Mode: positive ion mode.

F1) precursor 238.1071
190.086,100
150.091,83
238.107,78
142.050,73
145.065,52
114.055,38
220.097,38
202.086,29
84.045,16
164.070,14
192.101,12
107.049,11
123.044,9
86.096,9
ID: The ion is C12H16NO4+. Retention 58 s.
Peaks:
- 238.107 C12H16NO4+ precursor
- 220.097 C12H14NO3+ (loss of H2O)
- 202.086 C12H12NO2+ (loss of 2 H2O)
- 192.101 C11H14NO2+ (loss of CH2O2)
- 190.086 C11H12NO2+ (loss of CH4O2)
- 164.070 C9H10NO2+ (loss of C3H6O2)
- 150.091 C9H12NO+ (loss of C3H4O3)
- 145.065 C10H9O+ (loss of C2H7NO3)
- 142.050 C6H8NO3+ (loss of C6H8O)
- 123.044 C7H7O2+
- 114.055 C5H8NO2+
- 107.049 C7H7O+
- 86.096 C5H12N+
- 84.045 C4H6NO+

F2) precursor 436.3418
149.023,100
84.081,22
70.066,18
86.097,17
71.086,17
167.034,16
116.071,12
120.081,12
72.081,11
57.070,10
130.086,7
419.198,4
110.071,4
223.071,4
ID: The ion is C26H46NO4+. Class: Benzene and substituted derivatives. Retention 65 s.
Peaks:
- 167.034 C8H7O4+
- 149.023 C8H5O3+
- 71.086 C5H11+
- 57.070 C4H9+

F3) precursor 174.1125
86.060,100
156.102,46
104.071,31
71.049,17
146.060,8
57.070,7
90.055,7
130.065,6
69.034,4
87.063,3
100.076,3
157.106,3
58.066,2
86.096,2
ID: The ion is C8H16NO3+. Retention 66 s.
Peaks:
- 156.102 C8H14NO2+ (loss of H2O)
- 104.071 C4H10NO2+ (loss of C4H6O)
- 90.055 C3H8NO2+ (loss of C5H8O)
- 86.060 C4H8NO+ (loss of C4H8O2)
- 71.049 C4H7O+
- 57.070 C4H9+

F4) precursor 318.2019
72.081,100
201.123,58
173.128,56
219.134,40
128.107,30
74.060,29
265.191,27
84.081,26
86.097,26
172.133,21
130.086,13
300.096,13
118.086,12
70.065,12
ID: Ion C14H28N3O5+, likely [M+H]+ of C14H27N3O5; structure open. Retention 67 s.
Chance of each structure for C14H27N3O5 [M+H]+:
- Val-Thr-Val, CC(C)C(N)C(=O)NC(C(=O)NC(C(=O)O)C(C)C)C(C)O 49%
- something else 51%
Peaks:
- 219.134 C9H19N2O4+ (loss of C5H9NO)
- 201.123 C9H17N2O3+
- 173.128 C8H17N2O2+
- 172.133 C9H18NO2+
- 130.086 C6H12NO2+
- 128.107 C7H14NO+
- 118.086 C5H12NO2+
- 86.097 C5H12N+
- 84.081 C5H10N+
- 74.060 C3H8NO+
- 72.081 C4H10N+
- 70.065 C4H8N+

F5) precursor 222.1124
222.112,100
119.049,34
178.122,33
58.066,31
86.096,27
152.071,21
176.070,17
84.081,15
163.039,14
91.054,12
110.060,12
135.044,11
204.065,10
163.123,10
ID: Tentative composition C12H16NO3+. Retention 71 s.
Peaks:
- 222.112 C12H16NO3+ precursor
- 178.122 C11H16NO+ (loss of CO2)
- 176.070 C10H10NO2+ (loss of C2H6O)
- 163.039 C9H7O3+ (loss of C3H9N)
- 152.071 C8H10NO2+ (loss of C4H6O)
- 135.044 C8H7O2+ (loss of C4H9NO)
- 119.049 C8H7O+
- 110.060 C6H8NO+
- 91.054 C7H7+
- 86.096 C5H12N+
- 84.081 C5H10N+
- 58.066 C3H8N+

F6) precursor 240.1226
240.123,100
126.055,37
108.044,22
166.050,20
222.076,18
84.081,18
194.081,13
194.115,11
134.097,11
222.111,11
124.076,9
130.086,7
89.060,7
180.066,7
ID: Ion C12H18NO4+, likely [M+H]+ of C12H17NO4; structure open. Retention 74 s.
Peaks:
- 240.123 C12H18NO4+ precursor
- 194.081 C10H12NO3+ (loss of C2H6O)
- 180.066 C9H10NO3+ (loss of C3H8O)
- 166.050 C8H8NO3+ (loss of C4H10O)
- 134.097 C9H12N+
- 130.086 C6H12NO2+
- 126.055 C6H8NO2+
- 124.076 C7H10NO+
- 108.044 C6H6NO+
- 89.060 C4H9O2+
- 84.081 C5H10N+

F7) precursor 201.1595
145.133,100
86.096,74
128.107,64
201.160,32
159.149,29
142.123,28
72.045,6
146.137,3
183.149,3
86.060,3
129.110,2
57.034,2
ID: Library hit: CCC(=O)NCCCCCNC(C)=O; C10H20N2O2; [M+H]+. Retention 75 s.
Peaks:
- 201.160 C10H21N2O2+ precursor
- 183.149 C10H19N2O+ (loss of H2O)
- 159.149 C8H19N2O+ (loss of C2H2O)
- 145.133 C7H17N2O+ (*NCCCCCNC(C)=O)
- 142.123 C8H16NO+ (*CCCCCNC(=O)CC)
- 128.107 C7H14NO+ (loss of C3H7NO)
- 86.096 C5H12N+
- 86.060 C4H8NO+
- 72.045 C3H6NO+
- 57.034 C3H5O+

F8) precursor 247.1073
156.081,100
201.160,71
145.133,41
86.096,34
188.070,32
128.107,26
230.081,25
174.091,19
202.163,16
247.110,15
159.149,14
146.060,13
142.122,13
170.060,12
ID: Ion C13H15N2O3+, likely [M+H]+ of C13H14N2O3; structure open. Retention 78 s.
Chance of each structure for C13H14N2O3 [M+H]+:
- O=C(O)C1Cc2c([nH]c3ccccc23)C(CO)N1 20%
- something else 80%
Peaks:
- 247.110 C13H15N2O3+ precursor
- 230.081 C13H12NO3+ (loss of NH3)
- 188.070 C11H10NO2+ (loss of C2H5NO)
- 174.091 C11H12NO+ (loss of C2H3NO2)
- 170.060 C11H8NO+ (loss of C2H7NO2)
- 156.081 C11H10N+ (loss of C2H5NO3)
- 146.060 C9H8NO+

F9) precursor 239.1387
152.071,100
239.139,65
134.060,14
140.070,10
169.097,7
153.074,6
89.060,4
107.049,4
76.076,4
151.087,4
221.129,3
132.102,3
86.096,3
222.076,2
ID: Ion C12H19N2O3+, likely [M+H]+ of C12H18N2O3; structure open. Class: Pyridines and derivatives. Retention 83 s.
Chance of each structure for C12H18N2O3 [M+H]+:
- CCCC(=O)NCc1c(CO)cnc(C)c1O (in silico) 7%
- Cc1ncc(CO)c(CNC(=O)C(C)C)c1O 5%
- something else 88%
Peaks:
- 239.139 C12H19N2O3+ precursor
- 169.097 C8H13N2O2+ (loss of C4H6O)
- 152.071 C8H10NO2+ (loss of C4H9NO)
- 140.070 C7H10NO2+ (loss of C5H9NO)
- 134.060 C8H8NO+

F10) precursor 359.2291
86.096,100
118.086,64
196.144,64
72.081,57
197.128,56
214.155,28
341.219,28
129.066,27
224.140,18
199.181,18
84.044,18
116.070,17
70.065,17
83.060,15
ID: Ion C16H31N4O5+, likely [M+H]+ of C16H30N4O5; structure open. Retention 87 s.
Chance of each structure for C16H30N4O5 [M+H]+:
- Gln-Leu-Val, CC(C)CC(NC(=O)C(N)CCC(N)=O)C(=O)NC(C(=O)O)C(C)C 8%
- Gln-Ile-Val, CCC(C)C(NC(=O)C(N)CCC(N)=O)C(=O)NC(C(=O)O)C(C)C 8%
- something else 84%
Peaks:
- 341.219 C16H29N4O4+ (loss of H2O)
- 224.140 C11H18N3O2+
- 214.155 C10H20N3O2+
- 199.181 C11H23N2O+
- 197.128 C10H17N2O2+
- 196.144 C10H18N3O+
- 129.066 C5H9N2O2+
- 118.086 C5H12NO2+
- 116.070 C5H10NO2+
- 86.096 C5H12N+
- 84.044 C4H6NO+
- 83.060 C4H7N2+
- 72.081 C4H10N+
- 70.065 C4H8N+

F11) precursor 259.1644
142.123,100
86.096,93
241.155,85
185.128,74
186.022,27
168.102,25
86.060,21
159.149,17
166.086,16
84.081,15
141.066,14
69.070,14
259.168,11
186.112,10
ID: Ion C12H23N2O4+, likely [M+H]+ of C12H22N2O4; structure open. Class: Carboxylic acids and derivatives. Retention 89 s.
Chance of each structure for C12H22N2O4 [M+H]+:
- CCC(=O)NCCCCCNC(=O)CCC(=O)O (in silico) 22%
- something else 78%
Peaks:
- 259.168 C12H23N2O4+ precursor
- 241.155 C12H21N2O3+ (loss of H2O)
- 186.112 C9H16NO3+ (loss of C3H7NO)
- 185.128 C9H17N2O2+ (loss of C3H6O2)
- 168.102 C9H14NO2+ (loss of C3H9NO2)
- 166.086 C9H12NO2+ (loss of C3H11NO2)
- 159.149 C8H19N2O+
- 142.123 C8H16NO+
- 141.066 C6H9N2O2+
- 86.096 C5H12N+
- 86.060 C4H8NO+
- 84.081 C5H10N+
- 69.070 C5H9+

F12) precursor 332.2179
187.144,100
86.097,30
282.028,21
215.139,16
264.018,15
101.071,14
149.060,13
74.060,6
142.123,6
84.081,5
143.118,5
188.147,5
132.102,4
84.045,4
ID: Ion C15H30N3O5+, likely [M+H]+ of C15H29N3O5; structure open. Retention 95 s.
Chance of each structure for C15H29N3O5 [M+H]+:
- Thr-Leu-Val, CC(C)CC(NC(=O)C(N)C(C)O)C(=O)NC(C(=O)O)C(C)C 16%
- Thr-Ile-Val, CCC(C)C(NC(=O)C(N)C(C)O)C(=O)NC(C(=O)O)C(C)C 11%
- something else 73%
Peaks:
- 215.139 C10H19N2O3+
- 187.144 C9H19N2O2+
- 149.060 C9H9O2+
- 143.118 C7H15N2O+
- 142.123 C8H16NO+
- 132.102 C6H14NO2+
- 101.071 C4H9N2O+
- 86.097 C5H12N+
- 84.081 C5H10N+
- 74.060 C3H8NO+

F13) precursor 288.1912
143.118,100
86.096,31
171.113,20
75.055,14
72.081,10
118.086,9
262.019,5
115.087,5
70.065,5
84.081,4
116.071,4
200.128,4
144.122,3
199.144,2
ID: Ion C13H26N3O4+, likely [M+H]+ of C13H25N3O4; structure open. Retention 97 s.
Chance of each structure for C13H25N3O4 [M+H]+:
- Gly-Ile-Val, CCC(C)C(NC(=O)CN)C(=O)NC(C(=O)O)C(C)C 23%
- Gly-Leu-Val, CC(C)CC(NC(=O)CN)C(=O)NC(C(=O)O)C(C)C 7%
- something else 70%
Peaks:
- 171.113 C8H15N2O2+
- 143.118 C7H15N2O+
- 118.086 C5H12NO2+
- 116.071 C5H10NO2+
- 115.087 C5H11N2O+
- 86.096 C5H12N+
- 84.081 C5H10N+
- 75.055 C2H7N2O+
- 72.081 C4H10N+
- 70.065 C4H8N+

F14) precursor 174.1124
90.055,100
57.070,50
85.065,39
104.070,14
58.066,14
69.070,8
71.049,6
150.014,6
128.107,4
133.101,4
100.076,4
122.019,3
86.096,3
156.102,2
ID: Ion C8H16NO3+, likely [M+H]+ of C8H15NO3; structure open. Retention 102 s.
Chance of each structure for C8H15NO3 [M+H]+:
- isovalerylalanine, CC(C)CC(=O)NC(C)C(=O)O 12%
- 2-(pentanoylamino)propanoic acid, CCCCC(=O)NC(C)C(=O)O (in silico) 3%
- something else 85%
Peaks:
- 128.107 C7H14NO+ (loss of CH2O2)
- 104.070 C4H10NO2+ (loss of C4H6O)
- 90.055 C3H8NO2+ (loss of C5H8O)
- 85.065 C5H9O+ (loss of C3H7NO2)
- 71.049 C4H7O+
- 69.070 C5H9+
- 58.066 C3H8N+
- 57.070 C4H9+

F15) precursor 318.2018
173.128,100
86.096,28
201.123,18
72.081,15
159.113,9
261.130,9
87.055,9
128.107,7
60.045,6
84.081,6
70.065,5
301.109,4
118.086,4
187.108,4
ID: Ion C14H28N3O5+, likely [M+H]+ of C14H27N3O5; structure open. Class: Carboxylic acids and derivatives. Retention 102 s.
Chance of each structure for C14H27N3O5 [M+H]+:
- Ser-Ile-Val, CCC(C)C(NC(=O)C(N)CO)C(=O)NC(C(=O)O)C(C)C 35%
- Ser-Leu-Val, CC(C)CC(NC(=O)C(N)CO)C(=O)NC(C(=O)O)C(C)C 11%
- something else 54%
Peaks:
- 201.123 C9H17N2O3+
- 187.108 C8H15N2O3+
- 173.128 C8H17N2O2+
- 159.113 C7H15N2O2+
- 128.107 C7H14NO+
- 118.086 C5H12NO2+
- 87.055 C3H7N2O+
- 86.096 C5H12N+
- 84.081 C5H10N+
- 72.081 C4H10N+
- 70.065 C4H8N+
- 60.045 C2H6NO+

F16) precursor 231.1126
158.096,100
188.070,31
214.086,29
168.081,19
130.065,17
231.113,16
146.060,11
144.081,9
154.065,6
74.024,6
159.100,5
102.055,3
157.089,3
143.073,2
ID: Putatively Tetrahydroharman-3-carboxylic acid (C13H14N2O2, [M+H]+): CC1NC(C(=O)O)Cc2c1[nH]c1ccccc21. Retention 104 s.
Peaks:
- 231.113 C13H15N2O2+ precursor
- 214.086 C13H12NO2+ (loss of NH3)
- 188.070 C11H10NO2+ (loss of C2H5N)
- 168.081 C12H10N+ (loss of CH5NO2)
- 158.096 C11H12N+ (loss of C2H3NO2)
- 154.065 C11H8N+ (loss of C2H7NO2)
- 146.060 C9H8NO+ (loss of C4H7NO)
- 144.081 C10H10N+ (loss of C3H5NO2)
- 130.065 C9H8N+ indolylmethyl (quinolinium)
- 102.055 C4H8NO2+
- 74.024 C2H4NO2+

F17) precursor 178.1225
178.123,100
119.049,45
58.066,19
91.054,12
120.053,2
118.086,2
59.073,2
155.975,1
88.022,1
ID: The ion is C11H16NO+. Class: Benzene and substituted derivatives. Retention 104 s.
Chance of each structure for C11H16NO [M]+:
- (3-formylphenyl)methyl-trimethylazanium, C[N+](C)(C)Cc1cccc(C=O)c1 34%
- (2-formylphenyl)methyl-trimethylazanium, C[N+](C)(C)Cc1ccccc1C=O 27%
- trimethyl(phenacyl)azanium, C[N+](C)(C)CC(=O)c1ccccc1 16%
- (4-formylphenyl)methyl-trimethylazanium, C[N+](C)(C)Cc1ccc(C=O)cc1 4%
- something else 19%
Peaks:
- 178.123 C11H16NO+ precursor
- 119.049 C8H7O+ (loss of C3H9N)
- 91.054 C7H7+ (loss of C4H9NO)
- 58.066 C3H8N+

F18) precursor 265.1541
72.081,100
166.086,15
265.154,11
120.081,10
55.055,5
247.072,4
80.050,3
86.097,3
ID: Level 2: Valylphenylalanine | C14H20N2O3 | [M+H]+ | CC(C)C(N)C(=O)NC(Cc1ccccc1)C(=O)O. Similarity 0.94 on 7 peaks. Retention 106 s.
Peaks:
- 265.154 C14H21N2O3+ precursor
- 166.086 C9H12NO2+ (*NC(Cc1ccccc1)C(=O)O)
- 120.081 C8H10N+ phenylalanine immonium
- 86.097 C5H12N+
- 72.081 C4H10N+ valine immonium
- 55.055 C4H7+

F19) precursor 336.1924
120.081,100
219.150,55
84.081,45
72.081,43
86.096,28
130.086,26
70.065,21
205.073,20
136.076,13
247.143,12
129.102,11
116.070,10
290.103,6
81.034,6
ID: Ion C17H26N3O4+, likely [M+H]+ of C17H25N3O4; structure open. Retention 108 s.
Chance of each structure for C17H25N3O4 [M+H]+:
- Phe-Val-Ala, CC(NC(=O)C(NC(=O)C(N)Cc1ccccc1)C(C)C)C(=O)O 45%
- Phe-Ala-Val, CC(NC(=O)C(N)Cc1ccccc1)C(=O)NC(C(=O)O)C(C)C 8%
- something else 47%
Peaks:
- 247.143 C14H19N2O2+ (loss of C3H7NO2)
- 219.150 C13H19N2O+
- 205.073 C11H11NO3+•
- 136.076 C8H10NO+
- 130.086 C6H12NO2+
- 129.102 C6H13N2O+
- 120.081 C8H10N+
- 116.070 C5H10NO2+
- 86.096 C5H12N+
- 84.081 C5H10N+
- 81.034 C5H5O+
- 72.081 C4H10N+
- 70.065 C4H8N+

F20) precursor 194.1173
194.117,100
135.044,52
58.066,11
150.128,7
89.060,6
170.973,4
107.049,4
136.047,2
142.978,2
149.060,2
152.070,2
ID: The ion is C11H16NO2+. Retention 109 s.
Chance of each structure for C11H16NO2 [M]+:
- (4-carboxyphenyl)methyl-trimethylazanium, C[N+](C)(C)Cc1ccc(C(=O)O)cc1 15%
- C[N+](C)(C)CC(=O)c1ccc(O)cc1 (in silico) 7%
- something else 78%
Peaks:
- 194.117 C11H16NO2+ precursor
- 150.128 C10H16N+ (loss of CO2)
- 149.060 C9H9O2+ (loss of C2H7N)
- 135.044 C8H7O2+ (loss of C3H9N)
- 107.049 C7H7O+ (loss of C4H9NO)
- 58.066 C3H8N+

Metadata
Sample origin: Homo sapiens
MS platform: Q Exactive
Sample metadata: material: stool; method: C18 RP UHPLC positive, Q Exactive; treatment: stored dry (no buffer)
Study: Neurogerm Core buffer-stored samples.
